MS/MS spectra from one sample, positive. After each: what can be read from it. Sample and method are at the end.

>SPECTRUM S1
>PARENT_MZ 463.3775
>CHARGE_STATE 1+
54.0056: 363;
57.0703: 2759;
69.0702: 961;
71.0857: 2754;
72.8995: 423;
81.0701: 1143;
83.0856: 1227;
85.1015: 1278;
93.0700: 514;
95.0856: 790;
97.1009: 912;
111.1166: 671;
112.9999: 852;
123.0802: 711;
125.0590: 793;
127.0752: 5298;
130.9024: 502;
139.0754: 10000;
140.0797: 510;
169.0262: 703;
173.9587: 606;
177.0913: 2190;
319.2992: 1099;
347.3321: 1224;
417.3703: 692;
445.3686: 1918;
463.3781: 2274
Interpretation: Ion formula C29H51O4+; adduct and structure open. RT = 9.1 min.
Peak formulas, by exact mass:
463.3781 precursor
445.3686 C29H49O3+ loss of H2O
347.3321 C24H43O+
319.2992 C22H39O+
177.0913 C11H13O2+
139.0754 C8H11O2+
127.0752 C7H11O2+
125.0590 C7H9O2+
123.0802 C8H11O+
111.1166 C8H15+
97.1009 C7H13+
95.0856 C7H11+
93.0700 C7H9+
85.1015 C6H13+
83.0856 C6H11+
81.0701 C6H9+
71.0857 C5H11+
69.0702 C5H9+
57.0703 C4H9+

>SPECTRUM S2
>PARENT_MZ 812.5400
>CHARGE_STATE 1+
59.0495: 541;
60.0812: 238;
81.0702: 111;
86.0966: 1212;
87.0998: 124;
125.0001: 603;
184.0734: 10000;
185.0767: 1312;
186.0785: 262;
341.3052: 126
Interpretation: Ion formula C44H79NO10P+; adduct and structure open. RT = 8.0 min.
Peak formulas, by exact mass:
184.0734 C5H15NO4P+
125.0001 C2H6O4P+
86.0966 C5H12N+
59.0495 C3H7O+

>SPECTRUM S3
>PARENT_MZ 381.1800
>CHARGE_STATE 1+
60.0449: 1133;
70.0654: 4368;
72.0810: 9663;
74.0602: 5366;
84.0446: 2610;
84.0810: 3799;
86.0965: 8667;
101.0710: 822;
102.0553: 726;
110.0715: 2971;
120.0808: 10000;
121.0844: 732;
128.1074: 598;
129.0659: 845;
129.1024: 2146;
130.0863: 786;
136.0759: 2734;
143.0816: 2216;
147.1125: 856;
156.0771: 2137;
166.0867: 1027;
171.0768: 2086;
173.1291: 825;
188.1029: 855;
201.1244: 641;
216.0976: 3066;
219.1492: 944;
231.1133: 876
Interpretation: Ion formula C14H29N4O6S+; adduct and structure open. Another ion of the same compound would help confirm this. RT = 0.7 min.
Peak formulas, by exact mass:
231.1133 C13H15N2O2+
219.1492 C13H19N2O+
216.0976 C8H14N3O4+
188.1029 C7H14N3O3+
173.1291 C8H17N2O2+
171.0768 C7H11N2O3+
166.0867 C9H12NO2+
156.0771 C6H10N3O2+
147.1125 C6H15N2O2+
143.0816 C6H11N2O2+
136.0759 C8H10NO+
130.0863 C6H12NO2+
129.0659 C5H9N2O2+
128.1074 C7H14NO+
120.0808 C8H10N+
110.0715 C5H8N3+
102.0553 C4H8NO2+
101.0710 C4H9N2O+
86.0965 C5H12N+
84.0810 C5H10N+
84.0446 C4H6NO+
74.0602 C3H8NO+
72.0810 C4H10N+
70.0654 C4H8N+
60.0449 C2H6NO+

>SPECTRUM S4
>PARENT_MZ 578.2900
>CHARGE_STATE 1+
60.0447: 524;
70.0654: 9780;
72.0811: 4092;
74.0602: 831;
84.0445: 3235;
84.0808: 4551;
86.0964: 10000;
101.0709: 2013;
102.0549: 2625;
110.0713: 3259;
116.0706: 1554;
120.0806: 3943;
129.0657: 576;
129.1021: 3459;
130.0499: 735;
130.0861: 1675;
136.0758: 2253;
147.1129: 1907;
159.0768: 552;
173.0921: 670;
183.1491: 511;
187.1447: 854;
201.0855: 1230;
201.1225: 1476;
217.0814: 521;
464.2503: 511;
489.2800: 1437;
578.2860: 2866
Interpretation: Ion C24H41N7NaO8+, likely [M+Na]+ of C24H41N7O8; structure open. Another ion of the same compound would help confirm this. RT = 2.3 min.
Peak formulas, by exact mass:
578.2860 precursor
464.2503 C22H34N5O6+
201.1225 C9H17N2O3+
187.1447 C9H19N2O2+
183.1491 C10H19N2O+
173.0921 C7H13N2O3+
159.0768 C6H11N2O3+
147.1129 C6H15N2O2+
136.0758 C8H10NO+
130.0861 C6H12NO2+
130.0499 C5H8NO3+
129.0657 C5H9N2O2+
120.0806 C8H10N+
116.0706 C5H10NO2+
110.0713 C5H8N3+
102.0549 C4H8NO2+
101.0709 C4H9N2O+
86.0964 C5H12N+
84.0808 C5H10N+
84.0445 C4H6NO+
74.0602 C3H8NO+
72.0811 C4H10N+
70.0654 C4H8N+
60.0447 C2H6NO+

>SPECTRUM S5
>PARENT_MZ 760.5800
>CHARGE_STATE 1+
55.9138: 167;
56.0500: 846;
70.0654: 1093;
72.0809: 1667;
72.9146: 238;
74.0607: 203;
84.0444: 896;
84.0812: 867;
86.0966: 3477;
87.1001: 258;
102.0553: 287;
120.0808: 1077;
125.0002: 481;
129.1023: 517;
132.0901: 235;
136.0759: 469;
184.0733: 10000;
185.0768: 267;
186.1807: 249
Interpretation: Ion formula C42H83NO8P+; adduct and structure open. RT = 6.4 min.
Peak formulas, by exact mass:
184.0733 C5H15NO4P+
136.0759 C8H10NO+
125.0002 C2H6O4P+
120.0808 C8H10N+
86.0966 C5H12N+
84.0812 C5H10N+
84.0444 C4H6NO+
72.0809 C4H10N+
70.0654 C4H8N+
56.0500 C3H6N+

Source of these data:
Sample origin: Mus musculus
MS platform: Q Exactive
Study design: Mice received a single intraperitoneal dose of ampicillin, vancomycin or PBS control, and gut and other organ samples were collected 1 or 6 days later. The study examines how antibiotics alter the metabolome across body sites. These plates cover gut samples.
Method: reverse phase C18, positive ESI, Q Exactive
Extract: methanol-water (1:1)
Material: caecum
Data set: ABX 3D Mouse Plates 1-16
Repository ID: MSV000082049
